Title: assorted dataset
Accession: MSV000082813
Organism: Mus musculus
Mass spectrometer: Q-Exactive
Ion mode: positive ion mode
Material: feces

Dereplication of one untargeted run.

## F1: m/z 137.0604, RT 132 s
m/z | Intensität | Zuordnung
56.9654 | 6 | 
81.0702 | 3 | 
91.0544 | 74 | C7H7+ loss of CH2O2
92.0578 | 5 | 
109.0652 | 5 | C7H9O+ loss of CO
119.0497 | 49 | C8H7O+ loss of H2O
120.0530 | 4 | 
137.0604 | 100 | precursor
Annotation?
Likely formula C8H8O2 ([M+H]+, ion C8H9O2+).
Structure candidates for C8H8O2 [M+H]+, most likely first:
  Phenylacetic acid, O=C(O)Cc1ccccc1, p=21%
  2'-Hydroxyacetophenone, CC(=O)c1ccccc1O, p=9%
  3,4-Dihydroxystyrene, C=Cc1ccc(O)c(O)c1, p=3%
  not listed, p=67%

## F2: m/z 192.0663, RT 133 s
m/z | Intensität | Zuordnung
105.0703 | 4 | C8H9+ loss of C2HNO3
128.0198 | 5 | 
133.1018 | 20 | 
146.0606 | 100 | C9H8NO+ loss of CH2O2
147.0639 | 10 | 
147.1174 | 5 | 
174.0555 | 6 | C10H8NO2+ loss of H2O
192.0663 | 6 | precursor
What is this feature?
Likely formula C10H9NO3 ([M+H]+, ion C10H10NO3+).
Structure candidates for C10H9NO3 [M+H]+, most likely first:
  5-hydroxyindole-3-acetic acid, O=C(O)Cc1c[nH]c2ccc(O)cc12, p=43%
  (2-oxo-2,3-dihydro-1H-indol-3-yl)acetic acid, O=C(O)CC1C(O)=Nc2ccccc21, p=12%
  not listed, p=45%

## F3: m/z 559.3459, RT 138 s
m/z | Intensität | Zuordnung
70.0656 | 4 | C4H8N+
72.0812 | 15 | C4H10N+
74.0604 | 4 | 
86.0967 | 100 | C5H12N+
87.1000 | 5 | 
129.0665 | 4 | 
173.1291 | 7 | C8H17N2O2+
185.1656 | 4 | C10H21N2O+
197.1295 | 5 | C10H17N2O2+
201.1244 | 12 | C9H17N2O3+
219.1344 | 8 | C9H19N2O4+
242.1505 | 33 | C11H20N3O3+
243.1543 | 4 | 
313.2241 | 5 | C15H29N4O3+
341.2190 | 7 | 
Which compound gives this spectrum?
Likely formula C25H46N6O8 ([M+H]+, ion C25H47N6O8+).

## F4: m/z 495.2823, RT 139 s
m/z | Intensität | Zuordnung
69.0703 | 3 | 
70.0656 | 5 | C4H8N+
72.0812 | 5 | C4H10N+
86.0967 | 100 | C5H12N+
87.1000 | 5 | 
110.0717 | 21 | C5H8N3+
120.0813 | 6 | C8H10N+
136.0764 | 7 | C8H10NO+
173.1291 | 45 | C8H17N2O2+
174.1324 | 4 | 
178.1346 | 6 | C10H16N3+
182.0820 | 6 | C9H12NO3+
201.1244 | 30 | C9H17N2O3+
223.1559 | 19 | C11H19N4O+
251.1508 | 12 | C12H19N4O2+
295.1658 | 18 | C15H23N2O4+
296.1693 | 4 | 
314.2081 | 4 | C15H28N3O4+ loss of C9H11NO3
346.2241 | 4 | 
Which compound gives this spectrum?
Likely formula C24H38N4O7 ([M+H]+, ion C24H39N4O7+).
Structure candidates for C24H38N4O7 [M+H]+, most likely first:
  CCC(C)C(NC(=O)C(N)CO)C(=O)NC(C(=O)NC(Cc1ccc(O)cc1)C(=O)O)C(C)CC (in silico), p=6%
  CCC(C)C(NC(=O)C(N)CO)C(=O)NC(CC(C)C)C(=O)NC(Cc1ccc(O)cc1)C(=O)O (in silico), p=4%
  not listed, p=90%

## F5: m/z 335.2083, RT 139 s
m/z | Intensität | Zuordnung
69.0703 | 5 | C5H9+
70.0655 | 6 | C4H8N+
72.0560 | 9 | 
84.0810 | 3 | 
86.0967 | 100 | C5H12N+
87.1000 | 3 | 
120.0813 | 20 | C8H10N+
143.0861 | 3 | 
143.1185 | 4 | C7H15N2O+ loss of C10H12N2O2
160.1124 | 6 | C11H14N+ loss of C6H13N3O3
166.0867 | 22 | C9H12NO2+ loss of C8H15N3O
171.1132 | 13 | C8H15N2O2+ loss of C9H12N2O
177.1028 | 10 | C10H13N2O+ loss of C7H14N2O2
223.1081 | 14 | C11H15N2O3+ loss of C6H12N2
318.1820 | 3 | 
335.2085 | 42 | precursor
Identity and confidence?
Best ion formula, uncertain: C17H27N4O3+.

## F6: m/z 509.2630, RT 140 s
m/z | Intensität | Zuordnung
70.0656 | 27 | C4H8N+
72.0812 | 17 | C4H10N+
74.0604 | 25 | C3H8NO+
84.0447 | 8 | C4H6NO+
84.0810 | 8 | C5H10N+
86.0967 | 60 | C5H12N+
87.1000 | 4 | 
101.0712 | 4 | 
102.0553 | 13 | C4H8NO2+
110.0717 | 10 | C5H8N3+
120.0813 | 100 | C8H10N+
121.0846 | 8 | 
129.1028 | 5 | C6H13N2O+
132.1025 | 14 | C6H14NO2+
136.0764 | 12 | C8H10NO+
156.0772 | 5 | C6H10N3O2+
185.1657 | 4 | 
186.0924 | 8 | C12H12NO+
187.1449 | 12 | C9H19N2O2+
191.1186 | 4 | C11H15N2O+
213.0877 | 6 | C9H13N2O4+
215.1395 | 13 | C10H19N2O3+
233.1500 | 34 | C10H21N2O4+
249.1239 | 28 | C13H17N2O3+
250.1278 | 4 | 
277.1188 | 20 | C14H17N2O4+
326.1717 | 5 | C15H24N3O5+ loss of C9H13NO3
378.1662 | 5 | C18H24N3O6+ loss of C6H13NO2
Best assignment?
Likely formula C24H36N4O8 ([M+H]+, ion C24H37N4O8+).

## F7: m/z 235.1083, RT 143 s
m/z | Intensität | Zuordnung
147.0922 | 12 | C9H11N2+ loss of C3H4O3
159.0655 | 2 | 
161.1076 | 3 | C10H13N2+ loss of C2H2O3
173.0715 | 3 | 
177.0552 | 4 | C10H9O3+ loss of C2H6N2
189.1031 | 13 | C11H13N2O+ loss of CH2O2
191.0823 | 54 | C10H11N2O2+ loss of C2H4O
192.0857 | 6 | 
217.0976 | 73 | C12H13N2O2+ loss of H2O
218.1012 | 10 | 
235.1082 | 100 | precursor
What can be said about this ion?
Composition C12H15N2O3+; not identified further.

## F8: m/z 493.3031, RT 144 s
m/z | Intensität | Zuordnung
70.0656 | 10 | C4H8N+
72.0812 | 55 | C4H10N+
86.0967 | 100 | C5H12N+
87.1000 | 5 | 
110.0717 | 4 | C5H8N3+
120.0813 | 13 | C8H10N+
136.0764 | 10 | C8H10NO+
165.0550 | 4 | 
171.1496 | 49 | C9H19N2O+
172.1530 | 4 | 
173.1291 | 4 | C8H17N2O2+
182.0820 | 15 | C9H12NO3+
185.1655 | 6 | C10H21N2O+
199.1451 | 46 | C10H19N2O2+
200.1485 | 5 | 
201.1242 | 4 | 
213.1606 | 3 | 
295.1658 | 30 | C15H23N2O4+ loss of C10H18N2O2
296.1692 | 5 | 
312.2286 | 5 | C16H30N3O3+ loss of C9H11NO3
What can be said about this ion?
Likely formula C25H40N4O6 ([M+H]+, ion C25H41N4O6+).
Structure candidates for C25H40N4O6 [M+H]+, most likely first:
  CCC(C)C(NC(=O)C(NC(=O)C(N)C(C)C)C(C)C)C(=O)NC(Cc1ccc(O)cc1)C(=O)O (in silico), p=13%
  CC(C)CC(NC(=O)C(NC(=O)C(N)C(C)C)C(C)C)C(=O)NC(Cc1ccc(O)cc1)C(=O)O (in silico), p=4%
  not listed, p=83%

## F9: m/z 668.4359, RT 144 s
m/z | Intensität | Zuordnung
70.0655 | 27 | C4H8N+
72.0811 | 12 | C4H10N+
86.0966 | 41 | C5H12N+
130.0504 | 6 | C5H8NO3+
147.0769 | 28 | C5H11N2O3+
185.1655 | 34 | C10H21N2O+
186.1689 | 3 | 
213.1604 | 54 | C11H21N2O2+
214.1639 | 6 | 
227.1030 | 6 | C10H15N2O4+
244.1295 | 100 | C10H18N3O4+
245.1333 | 10 | 
281.2228 | 4 | C16H29N2O2+
326.2443 | 21 | C17H32N3O3+
327.2476 | 4 | 
343.1981 | 4 | 
425.3128 | 4 | 
Best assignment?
Likely formula C32H57N7O8 ([M+H]+, ion C32H58N7O8+).

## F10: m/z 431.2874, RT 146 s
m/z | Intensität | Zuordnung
55.0548 | 4 | 
70.0656 | 10 | C4H8N+
72.0812 | 100 | C4H10N+
73.0845 | 4 | 
74.0604 | 3 | 
84.0811 | 6 | C5H10N+
86.0967 | 78 | C5H12N+
87.1001 | 5 | 
110.0717 | 6 | C5H8N3+
120.0813 | 12 | C8H10N+
129.1028 | 6 | C6H13N2O+
132.1026 | 6 | C6H14NO2+
143.1185 | 5 | C7H15N2O+
159.1132 | 22 | C7H15N2O2+
173.1291 | 12 | C8H17N2O2+
183.1137 | 9 | C9H15N2O2+
187.1086 | 13 | C8H15N2O3+
201.1244 | 13 | C9H17N2O3+
231.1709 | 20 | C11H23N2O3+
282.1819 | 12 | C14H24N3O3+ loss of C6H15NO3
What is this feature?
Likely formula C20H38N4O6 ([M+H]+, ion C20H39N4O6+).

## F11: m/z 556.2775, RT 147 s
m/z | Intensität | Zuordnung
69.0703 | 4 | 
70.0655 | 9 | C4H8N+
72.0812 | 8 | C4H10N+
86.0967 | 100 | C5H12N+
87.0555 | 16 | C3H7N2O+
87.1000 | 5 | 
120.0813 | 14 | C8H10N+
136.0764 | 92 | C8H10NO+
137.0797 | 8 | 
166.0867 | 13 | C9H12NO2+
175.0872 | 8 | C10H11N2O+
200.0716 | 17 | C12H10NO2+
221.0926 | 13 | C11H13N2O3+
233.0925 | 5 | C12H13N2O3+
234.1241 | 6 | C12H16N3O2+
245.0928 | 6 | C13H13N2O3+
246.0766 | 22 | C13H12NO4+
249.1603 | 36 | C14H21N2O2+
250.1639 | 5 | 
262.1190 | 5 | C13H16N3O3+
263.1032 | 25 | C13H15N2O4+
264.1070 | 3 | 
277.1552 | 17 | C15H21N2O3+
278.1141 | 11 | C13H16N3O4+
280.1297 | 30 | C13H18N3O4+
281.1332 | 4 | 
391.1981 | 5 | C19H27N4O5+ loss of C9H11NO2
392.1814 | 5 | C19H26N3O6+ loss of C9H12N2O
What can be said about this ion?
Likely formula C28H37N5O7 ([M+H]+, ion C28H38N5O7+).
Structure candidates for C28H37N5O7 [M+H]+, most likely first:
  CCC(C)C(N)C(=O)NC(Cc1ccc(O)cc1)C(=O)NC(CC(N)=O)C(=O)NC(Cc1ccccc1)C(=O)O (in silico), p=12%
  not listed, p=88%

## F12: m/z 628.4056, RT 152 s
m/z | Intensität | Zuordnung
55.0548 | 5 | C4H7+
70.0656 | 26 | C4H8N+
72.0812 | 100 | C4H10N+
84.0446 | 10 | C4H6NO+
84.0811 | 6 | C5H10N+
86.0967 | 75 | C5H12N+
101.0713 | 20 | C4H9N2O+
110.0716 | 14 | C5H8N3+
117.1026 | 12 | C5H13N2O+
118.0867 | 17 | C5H12NO2+
120.0813 | 13 | C8H10N+
129.1028 | 6 | C6H13N2O+
136.0765 | 11 | C8H10NO+
157.1339 | 40 | C8H17N2O+
171.1132 | 7 | C8H15N2O2+
182.1296 | 8 | C9H16N3O+
183.1136 | 11 | C9H15N2O2+
185.1292 | 49 | C9H17N2O2+
185.1655 | 7 | C10H21N2O+
200.1402 | 12 | C9H18N3O2+
211.1087 | 6 | C10H15N2O3+
213.1601 | 5 | C11H21N2O2+
228.1347 | 38 | C10H18N3O3+
239.1761 | 8 | C13H23N2O2+
284.1974 | 15 | C14H26N3O3+
327.2032 | 11 | 
345.2140 | 6 | C15H29N4O5+
412.2562 | 9 | C19H34N5O5+
What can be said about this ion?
Likely formula C29H53N7O8 ([M+H]+, ion C29H54N7O8+).

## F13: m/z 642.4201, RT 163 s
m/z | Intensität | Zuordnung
70.0656 | 8 | C4H8N+
72.0812 | 12 | C4H10N+
84.0447 | 6 | C4H6NO+
86.0967 | 100 | C5H12N+
87.1000 | 5 | 
101.0713 | 11 | C4H9N2O+
118.0867 | 12 | C5H12NO2+
120.0813 | 4 | 
131.1186 | 9 | C6H15N2O+
157.1339 | 21 | C8H17N2O+
159.0921 | 4 | 
182.1296 | 6 | C9H16N3O+
183.1137 | 7 | C9H15N2O2+
185.1293 | 26 | C9H17N2O2+
200.1404 | 6 | C9H18N3O2+
210.1245 | 4 | 
225.1240 | 3 | 
228.1348 | 5 | C10H18N3O3+
229.1552 | 5 | C11H21N2O3+
242.1505 | 24 | C11H20N3O3+
243.1541 | 4 | 
253.1916 | 3 | 
298.2131 | 8 | C15H28N3O3+
327.2034 | 6 | 
341.2190 | 3 | 
345.2139 | 3 | 
426.2723 | 5 | C20H36N5O5+
What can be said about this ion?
Likely formula C30H55N7O8 ([M+H]+, ion C30H56N7O8+). Class: Carboxylic acids and derivatives.

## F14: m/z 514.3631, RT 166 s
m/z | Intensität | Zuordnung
55.0548 | 5 | C4H7+
70.0656 | 14 | C4H8N+
72.0812 | 95 | C4H10N+
84.0447 | 4 | 
84.0810 | 5 | C5H10N+
86.0967 | 69 | C5H12N+
87.1001 | 3 | 
110.0717 | 5 | C5H8N3+
120.0813 | 9 | C8H10N+
129.1028 | 4 | 
132.1026 | 6 | C6H14NO2+
136.0765 | 5 | C8H10NO+
143.1183 | 5 | C7H15N2O+
157.1339 | 65 | C8H17N2O+
158.1372 | 6 | 
171.1131 | 6 | C8H15N2O2+
171.1497 | 29 | C9H19N2O+
185.1293 | 100 | C9H17N2O2+
185.1656 | 8 | C10H21N2O+
186.1328 | 7 | 
199.1451 | 26 | C10H19N2O2+
213.1606 | 10 | C11H21N2O2+
231.1708 | 15 | C11H23N2O3+
239.1760 | 10 | C13H23N2O2+
284.1975 | 49 | C14H26N3O3+
285.2010 | 10 | 
355.2712 | 4 | C18H35N4O3+ loss of C7H13NO3
383.2664 | 9 | C19H35N4O4+ loss of C6H13NO2
Identity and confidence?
Likely formula C25H47N5O6 ([M+H]+, ion C25H48N5O6+).

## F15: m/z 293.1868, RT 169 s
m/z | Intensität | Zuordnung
67.0547 | 6 | C5H7+
69.0703 | 8 | C5H9+
71.0496 | 5 | C4H7O+
79.0546 | 5 | C6H7+
81.0702 | 12 | C6H9+
83.0859 | 4 | C6H11+
84.0811 | 5 | C5H10N+
86.0967 | 25 | C5H12N+
91.0545 | 4 | C7H7+
93.0702 | 8 | C7H9+
95.0857 | 8 | C7H11+ loss of C9H14N2O3
99.0443 | 13 | C5H7O2+ loss of C11H18N2O
105.0702 | 6 | C8H9+ loss of C8H16N2O3
107.0495 | 4 | C7H7O+ loss of C9H18N2O2
107.0859 | 6 | C8H11+ loss of C8H14N2O3
109.1016 | 4 | C8H13+ loss of C8H12N2O3
117.0549 | 5 | C5H9O3+ loss of C11H16N2
119.0862 | 6 | C9H11+ loss of C7H14N2O3
120.0813 | 100 | C8H10N+ loss of C8H15NO3
121.0846 | 10 | 
121.1017 | 4 | C9H13+ loss of C7H12N2O3
123.0809 | 5 | C8H11O+ loss of C8H14N2O2
133.1020 | 5 | C10H13+ loss of C6H12N2O3
135.1176 | 4 | C10H15+ loss of C6H10N2O3
146.1182 | 30 | C7H16NO2+ loss of C9H9NO
147.1168 | 4 | C11H15+ loss of C5H10N2O3
275.2013 | 10 | 
293.1858 | 5 | precursor
Identity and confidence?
Likely formula C16H24N2O3 ([M+H]+, ion C16H25N2O3+). Class: Carboxylic acids and derivatives.
Structure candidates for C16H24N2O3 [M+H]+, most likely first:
  COC(=O)C(CC(C)C)NC(=O)C(N)Cc1ccccc1, p=20%
  not listed, p=80%

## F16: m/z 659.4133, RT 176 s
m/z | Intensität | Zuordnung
70.0655 | 42 | C4H8N+
72.0811 | 25 | C4H10N+
84.0446 | 4 | C4H6NO+
84.0810 | 3 | 
86.0966 | 79 | C5H12N+
87.1000 | 5 | 
120.0812 | 38 | C8H10N+
121.0846 | 5 | 
136.0763 | 4 | C8H10NO+
173.1291 | 7 | C8H17N2O2+
185.1656 | 9 | C10H21N2O+
187.1085 | 65 | C8H15N2O3+
188.1120 | 5 | 
217.0712 | 5 | C9H13O6+
219.1496 | 4 | C13H19N2O+
233.1652 | 72 | C14H21N2O+
234.1689 | 10 | 
247.1450 | 4 | 
261.1602 | 100 | C15H21N2O2+
262.1637 | 17 | 
300.1922 | 5 | C14H26N3O4+
315.2076 | 4 | C19H27N2O2+
341.1479 | 22 | C16H23NO7+•
342.1512 | 4 | 
360.2288 | 54 | C20H30N3O3+
361.2321 | 11 | 
445.3173 | 6 | 
473.3127 | 5 | C26H41N4O4+ loss of C8H14N2O3
Which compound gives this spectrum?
Likely formula C34H54N6O7 ([M+H]+, ion C34H55N6O7+).

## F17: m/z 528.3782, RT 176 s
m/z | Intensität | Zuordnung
70.0655 | 8 | C4H8N+
72.0812 | 54 | C4H10N+
86.0967 | 98 | C5H12N+
87.1000 | 5 | 
120.0813 | 4 | C8H10N+
157.1339 | 68 | C8H17N2O+
158.1371 | 6 | 
185.1292 | 100 | C9H17N2O2+
185.1656 | 30 | C10H21N2O+
186.1326 | 10 | 
186.1691 | 3 | 
213.1604 | 20 | C11H21N2O2+
239.1759 | 9 | C13H23N2O2+
245.1864 | 17 | C12H25N2O3+
284.1974 | 48 | C14H26N3O3+
285.2011 | 9 | 
298.2129 | 4 | C15H28N3O3+
344.2551 | 3 | 
369.2865 | 3 | 
397.2817 | 7 | C20H37N4O4+ loss of C6H13NO2
What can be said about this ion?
Likely formula C26H49N5O6 ([M+H]+, ion C26H50N5O6+).

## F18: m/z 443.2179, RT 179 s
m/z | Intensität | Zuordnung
70.0655 | 3 | 
72.0812 | 10 | 
86.0966 | 9 | 
137.0603 | 5 | 
145.0289 | 24 | C9H5O2+
177.0552 | 100 | C10H9O3+
178.0586 | 11 | 
250.1443 | 11 | C14H20NO3+ loss of C10H11NO3
267.1707 | 34 | C14H23N2O3+ loss of C10H8O3
268.1746 | 5 | 
443.2180 | 3 | precursor
Identity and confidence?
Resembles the [M+H]+ spectrum of Diferuloyl putrescine (COc1cc(C=CC(=O)NCCCCNC(=O)C=Cc2ccc(O)c(OC)c2)ccc1O, m/z 441.2020); the precursor differs by +H2. That gives C24H30N2O6 ([M+H]+). The scaffold is a hypothesis.

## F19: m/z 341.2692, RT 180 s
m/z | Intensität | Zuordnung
67.0547 | 7 | C5H7+
69.0703 | 10 | C5H9+
81.0702 | 19 | C6H9+
83.0494 | 6 | C5H7O+
85.0650 | 33 | C5H9O+
86.0966 | 8 | 
93.0701 | 15 | C7H9+
95.0494 | 6 | 
95.0857 | 20 | C7H11+
99.0806 | 6 | C6H11O+
105.0702 | 6 | C8H9+
107.0858 | 14 | C8H11+
109.0652 | 7 | 
109.1015 | 14 | C8H13+
111.0808 | 100 | C7H11O+
112.0841 | 7 | 
119.0860 | 8 | C9H11+
121.1016 | 12 | C9H13+
123.0809 | 7 | C8H11O+
123.1172 | 12 | C9H15+
125.0966 | 8 | C8H13O+
131.0862 | 6 | C10H11+
133.1017 | 8 | C10H13+
135.1174 | 8 | C10H15+
139.1123 | 6 | C9H15O+
147.1172 | 8 | C11H15+ loss of C9H22O4
149.1329 | 7 | C11H17+ loss of C9H20O4
305.2481 | 8 | C20H33O2+ loss of 2 H2O
Best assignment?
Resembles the [M+H]+ spectrum of FA 18:2;O (m/z 297.2424); the precursor differs by +C2H4O. That gives C20H36O4 ([M+H]+). The scaffold is a hypothesis.

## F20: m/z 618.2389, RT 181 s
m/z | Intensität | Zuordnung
70.0655 | 12 | C4H8N+
72.0812 | 5 | C4H10N+
86.0967 | 20 | C5H12N+
120.0813 | 5 | C8H10N+
148.0045 | 100 | C2H7NNaO3S+
148.0763 | 4 | 
159.1127 | 4 | 
305.1499 | 6 | 
337.2531 | 4 | C24H33O+
359.2355 | 3 | 
395.2562 | 26 | 
396.2599 | 7 | 
484.2501 | 15 | C25H40O7S+•
485.2534 | 4 | 
502.2608 | 13 | C25H42O8S+•
503.2649 | 5 | 
520.2727 | 14 | C26H43NNaO6S+ loss of H2O4S
521.2761 | 4 | 
538.2844 | 4 | 
What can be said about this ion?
Likely formula C26H45NO10S2 ([M+Na]+, ion C26H45NNaO10S2+).
Structure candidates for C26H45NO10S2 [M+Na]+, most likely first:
  CC(CCC(=O)NCCS(=O)(=O)O)C1CCC2C3C(OS(=O)(=O)O)CC4CC(O)CCC4(C)C3CC(O)C12C, p=10%
  3-Sulfocholyltaurine, CC(CCC(=O)NCCS(=O)(=O)O)C1CCC2C3C(O)CC4CC(OS(=O)(=O)O)CCC4(C)C3CC(O)C12C, p=9%
  CC(CCC(=O)NCCS(=O)(=O)O)C1CCC2C3C(OS(=O)(=O)O)C(O)C4CC(O)CCC4(C)C3CCC12C, p=6%
  not listed, p=75%

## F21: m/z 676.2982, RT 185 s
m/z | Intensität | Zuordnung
102.0552 | 5 | C4H8NO2+
120.0812 | 100 | C8H10N+
121.0845 | 8 | 
166.0866 | 8 | C9H12NO2+
186.0919 | 5 | C12H12NO+
207.1134 | 38 | C11H15N2O2+
208.1169 | 4 | 
235.1080 | 15 | C12H15N2O3+
249.1236 | 20 | C13H17N2O3+
277.1186 | 20 | C14H17N2O4+
278.1220 | 3 | 
313.1549 | 5 | C18H21N2O3+
346.1401 | 9 | C17H20N3O5+
364.1505 | 8 | C17H22N3O6+
Annotation?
Likely formula C35H41N5O9 ([M+H]+, ion C35H42N5O9+).
Structure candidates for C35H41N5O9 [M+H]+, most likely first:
  NC(Cc1ccccc1)C(=O)NC(CCC(=O)O)C(=O)NC(CO)C(=O)NC(Cc1ccccc1)C(=O)NC(Cc1ccccc1)C(=O)O (in silico), p=19%
  NC(CO)C(=O)NC(Cc1ccccc1)C(=O)NC(CCC(=O)O)C(=O)NC(Cc1ccccc1)C(=O)NC(Cc1ccccc1)C(=O)O (in silico), p=3%
  not listed, p=78%

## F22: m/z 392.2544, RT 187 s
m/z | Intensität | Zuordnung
67.0546 | 13 | C5H7+
69.0702 | 9 | C5H9+
72.0811 | 72 | C4H10N+
79.0544 | 8 | C6H7+
81.0701 | 17 | C6H9+
86.0966 | 100 | C5H12N+
93.0700 | 12 | C7H9+
95.0493 | 10 | C6H7O+
95.0857 | 15 | C7H11+
97.0650 | 8 | C6H9O+
105.0701 | 9 | C8H9+
107.0857 | 11 | C8H11+
109.0651 | 16 | C7H9O+
109.1015 | 8 | C8H13+
119.0860 | 9 | C9H11+
120.0812 | 74 | C8H10N+
121.0652 | 8 | C8H9O+
121.1015 | 12 | C9H13+
131.0859 | 9 | C10H11+
133.1015 | 9 | C10H13+
137.0603 | 12 | C8H9O2+
145.1017 | 8 | C11H13+
180.1024 | 81 | C10H14NO2+
185.1655 | 75 | C10H21N2O+
186.1689 | 11 | 
189.1126 | 10 | C9H17O4+
213.1602 | 27 | C11H21N2O2+ loss of C10H13NO2
303.2317 | 8 | 
Annotation?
Likely formula C21H33N3O4 ([M+H]+, ion C21H34N3O4+).
